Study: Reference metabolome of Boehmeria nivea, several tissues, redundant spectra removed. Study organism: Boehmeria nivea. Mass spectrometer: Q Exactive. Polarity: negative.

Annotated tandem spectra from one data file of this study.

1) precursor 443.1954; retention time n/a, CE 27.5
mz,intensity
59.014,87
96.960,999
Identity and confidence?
Likely formula C18H36O10S ([M-H]-, ion C18H35O10S-). Likely class: Fatty Acyls. (p = 0.98).
Annotated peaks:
96.960: HO4S-
59.014: C2H3O2-

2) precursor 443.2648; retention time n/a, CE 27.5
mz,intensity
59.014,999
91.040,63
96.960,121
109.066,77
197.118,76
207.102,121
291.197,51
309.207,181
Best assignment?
The ion is C23H39O8-. (p = 0.95).
Annotated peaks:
291.197: C18H27O3-
207.102: C12H15O3-
197.118: C11H17O3-
109.066: C7H9O-
91.040: C3H7O3-
59.014: C2H3O2-

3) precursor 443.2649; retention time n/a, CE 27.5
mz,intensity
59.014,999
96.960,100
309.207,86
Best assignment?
The ion is C23H39O8-. (p = 0.95).
Annotated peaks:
309.207: C18H29O4-
59.014: C2H3O2-

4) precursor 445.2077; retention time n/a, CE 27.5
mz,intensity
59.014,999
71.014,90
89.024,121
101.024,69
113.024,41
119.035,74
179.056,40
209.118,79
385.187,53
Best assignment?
Likely formula C21H34O10 ([M-H]-, ion C21H33O10-). Likely class: Prenol lipids. (p = 0.71).
Annotated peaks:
385.187: C19H29O8- loss of C2H4O2
209.118: C12H17O3-
179.056: C6H11O6-
119.035: C4H7O4-
113.024: C5H5O3-
101.024: C4H5O3-
89.024: C3H5O3-
71.014: C3H3O2-
59.014: C2H3O2-
Chance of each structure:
CC(C=CC1(O)C(C)(C)CC(OC2OC(CO)C(O)C(O)C2O)CC1(C)O)=CC(=O)O as [M-H]-, p=5%
CC(=O)C=CC=C1C(C)(C)CC(OC2OC(CO)C(O)C(O)C2O)CC1(C)O as [M+HCOO]-, p=4%
CC(=CCC(COC1OC(CO)C(O)C(O)C1O)C(C)C(=O)O)CC1CC(C)C(=O)O1 as [M-H]-, p=3%
none of these, p=88%

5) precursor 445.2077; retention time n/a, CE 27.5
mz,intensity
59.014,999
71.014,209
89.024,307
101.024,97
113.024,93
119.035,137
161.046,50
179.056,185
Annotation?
Likely formula C21H34O10 ([M-H]-, ion C21H33O10-). Likely class: Prenol lipids. (p = 0.73).
Annotated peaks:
179.056: C6H11O6-
161.046: C6H9O5-
119.035: C4H7O4-
113.024: C5H5O3-
101.024: C4H5O3-
89.024: C3H5O3-
71.014: C3H3O2-
59.014: C2H3O2-
Chance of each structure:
CC(C=CC1(O)C(C)(C)CC(OC2OC(CO)C(O)C(O)C2O)CC1(C)O)=CC(=O)O as [M-H]-, p=5%
CC(=O)C=CC=C1C(C)(C)CC(OC2OC(CO)C(O)C(O)C2O)CC1(C)O as [M+HCOO]-, p=4%
CC(=CCC(COC1OC(CO)C(O)C(O)C1O)C(C)C(=O)O)CC1CC(C)C(=O)O1 as [M-H]-, p=3%
none of these, p=88%

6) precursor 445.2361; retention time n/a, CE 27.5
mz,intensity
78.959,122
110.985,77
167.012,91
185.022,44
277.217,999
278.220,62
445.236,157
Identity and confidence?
Likely formula C22H39O7P ([M-H]-, ion C22H38O7P-). Likely class: Glycerophospholipids. (p = 0.98).
Annotated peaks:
445.236: precursor
277.217: C18H29O2-
185.022: C4H10O6P-
167.012: C4H8O5P-
110.985: CH4O4P-
78.959: O3P-
Chance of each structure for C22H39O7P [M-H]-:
CCC=CCC=CCC=CCCCCCCCC(=O)OCC(O)COP(=O)(O)OC (in silico), p=13%
CCC=CCC=CCC=CCCCCCCCC(=O)OC(CO)COP(=O)(O)OC (in silico), p=4%
none of these, p=83%

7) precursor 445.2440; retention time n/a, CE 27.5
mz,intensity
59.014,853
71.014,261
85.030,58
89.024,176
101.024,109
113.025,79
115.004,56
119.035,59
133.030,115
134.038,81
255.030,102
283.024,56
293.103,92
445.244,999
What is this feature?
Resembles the [M-H]- spectrum of a known compound (CC1=C(COC2OC(CO)C(O)C(O)C2O)C(C(CO)C(=O)O)CC1, m/z 361.1504); the precursor differs by +C6H12. That gives C22H38O9 ([M-H]-). Treat the relationship as a lead only.
Annotated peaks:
445.244: precursor
119.035: C4H7O4-
113.025: C5H5O3-
101.024: C4H5O3-
89.024: C3H5O3-
85.030: C4H5O2-
71.014: C3H3O2-
59.014: C2H3O2-

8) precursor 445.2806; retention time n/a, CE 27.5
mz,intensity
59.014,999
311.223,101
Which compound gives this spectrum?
Ion formula probably C23H41O8-. (p = 0.73).
Annotated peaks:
311.223: C18H31O4-
59.014: C2H3O2-

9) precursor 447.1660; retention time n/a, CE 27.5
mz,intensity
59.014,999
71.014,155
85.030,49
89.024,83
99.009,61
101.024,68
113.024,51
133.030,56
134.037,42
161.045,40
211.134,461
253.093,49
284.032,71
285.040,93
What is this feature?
The ion is C23H27O9-. (p = 1.00).
Annotated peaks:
285.040: C15H9O6-
211.134: C12H19O3-
161.045: C6H9O5-
133.030: C8H5O2-
113.024: C5H5O3-
101.024: C4H5O3-
99.009: C4H3O3-
89.024: C3H5O3-
85.030: C4H5O2-
71.014: C3H3O2-
59.014: C2H3O2-
Chance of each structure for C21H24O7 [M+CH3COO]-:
Trachelogenin, COc1cc(CC2(O)C(=O)OCC2Cc2ccc(OC)c(OC)c2)ccc1O, p=14%
none of these, p=86%

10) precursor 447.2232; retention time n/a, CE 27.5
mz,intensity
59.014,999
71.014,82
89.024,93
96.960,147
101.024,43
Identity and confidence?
The ion is C21H35O10-. Likely class: Prenol lipids. (p = 1.00).
Annotated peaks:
101.024: C4H5O3-
89.024: C3H5O3-
71.014: C3H3O2-
59.014: C2H3O2-

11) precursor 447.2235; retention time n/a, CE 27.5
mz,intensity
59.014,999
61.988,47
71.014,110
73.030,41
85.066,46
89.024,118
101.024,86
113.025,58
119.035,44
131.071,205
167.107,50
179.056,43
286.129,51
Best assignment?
The ion is C21H35O10-. Likely class: Prenol lipids. (p = 1.00).
Annotated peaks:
179.056: C6H11O6-
167.107: C10H15O2-
131.071: C6H11O3-
119.035: C4H7O4-
113.025: C5H5O3-
101.024: C4H5O3-
89.024: C3H5O3-
85.066: C5H9O-
73.030: C3H5O2-
71.014: C3H3O2-
59.014: C2H3O2-

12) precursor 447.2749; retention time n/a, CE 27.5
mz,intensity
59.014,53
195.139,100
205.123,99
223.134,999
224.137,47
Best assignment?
The ion is C26H39O6-. (p = 0.99).
Annotated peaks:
223.134: C13H19O3-
205.123: C13H17O2-
195.139: C12H19O2-
59.014: C2H3O2-

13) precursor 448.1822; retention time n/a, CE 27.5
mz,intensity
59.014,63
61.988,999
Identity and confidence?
Formula only (level 4): ion C19H30NO11-; adduct uncertain.
Annotated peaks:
59.014: C2H3O2-

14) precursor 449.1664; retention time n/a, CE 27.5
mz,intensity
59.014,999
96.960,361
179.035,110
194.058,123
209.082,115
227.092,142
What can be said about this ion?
The ion is C19H29O12-. (p = 0.99).
Annotated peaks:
227.092: C11H15O5-
209.082: C11H13O4-
194.058: C10H10O4-•
179.035: C9H7O4-
59.014: C2H3O2-

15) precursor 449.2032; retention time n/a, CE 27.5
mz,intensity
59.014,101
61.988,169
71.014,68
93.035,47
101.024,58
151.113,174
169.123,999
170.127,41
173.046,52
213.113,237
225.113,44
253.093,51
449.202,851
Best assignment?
The ion is C20H33O11-. (p = 0.98).
Annotated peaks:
449.202: precursor
225.113: C12H17O4-
213.113: C11H17O4-
173.046: C7H9O5-
169.123: C10H17O2-
151.113: C10H15O-
101.024: C4H5O3-
93.035: C6H5O-
71.014: C3H3O2-
59.014: C2H3O2-

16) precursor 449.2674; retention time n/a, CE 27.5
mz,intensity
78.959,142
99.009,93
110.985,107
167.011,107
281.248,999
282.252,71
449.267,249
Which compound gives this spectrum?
Likely formula C22H43O7P ([M-H]-, ion C22H42O7P-). Likely class: Glycerophospholipids. (p = 0.97).
Annotated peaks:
449.267: precursor
281.248: C18H33O2-
167.011: C4H8O5P-
110.985: CH4O4P-
99.009: C4H3O3-
78.959: O3P-
Chance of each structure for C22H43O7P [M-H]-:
CCCCCCCCC=CCCCCCCCC(=O)OCC(O)COP(=O)(O)OC, p=47%
CCCCCCCCC=CCCCCCCCC(=O)OC(CO)COP(=O)(O)OC, p=17%
(2-methoxy-3-phosphonooxypropyl) (Z)-octadec-9-enoate, CCCCCCCCC=CCCCCCCCC(=O)OCC(COP(=O)(O)O)OC, p=4%
none of these, p=32%

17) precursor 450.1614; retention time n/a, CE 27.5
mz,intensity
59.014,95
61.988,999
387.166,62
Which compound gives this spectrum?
Precursor ion composition C18H28NO12-; no structure assigned.
Annotated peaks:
59.014: C2H3O2-

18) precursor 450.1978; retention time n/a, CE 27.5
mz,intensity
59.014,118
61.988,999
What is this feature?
Formula only (level 4): ion C19H32NO11-; adduct uncertain.
Annotated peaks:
59.014: C2H3O2-

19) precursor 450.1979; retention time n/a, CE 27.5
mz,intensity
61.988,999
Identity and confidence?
The ion is best explained as C19H32NO11-.

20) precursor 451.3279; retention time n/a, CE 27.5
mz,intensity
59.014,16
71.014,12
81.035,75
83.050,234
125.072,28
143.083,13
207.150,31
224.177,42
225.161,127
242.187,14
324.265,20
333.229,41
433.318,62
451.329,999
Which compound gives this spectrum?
The ion is C24H43N4O4-. Likely class: Lactams. (p = 0.98).
Annotated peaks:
451.329: precursor
333.229: C18H29N4O2-
242.187: C12H24N3O2-
225.161: C12H21N2O2-
224.177: C12H22N3O-
207.150: C12H19N2O-
143.083: C6H11N2O2-
125.072: C6H9N2O-
83.050: C5H7O-
81.035: C5H5O-
71.014: C3H3O2-
59.014: C2H3O2-
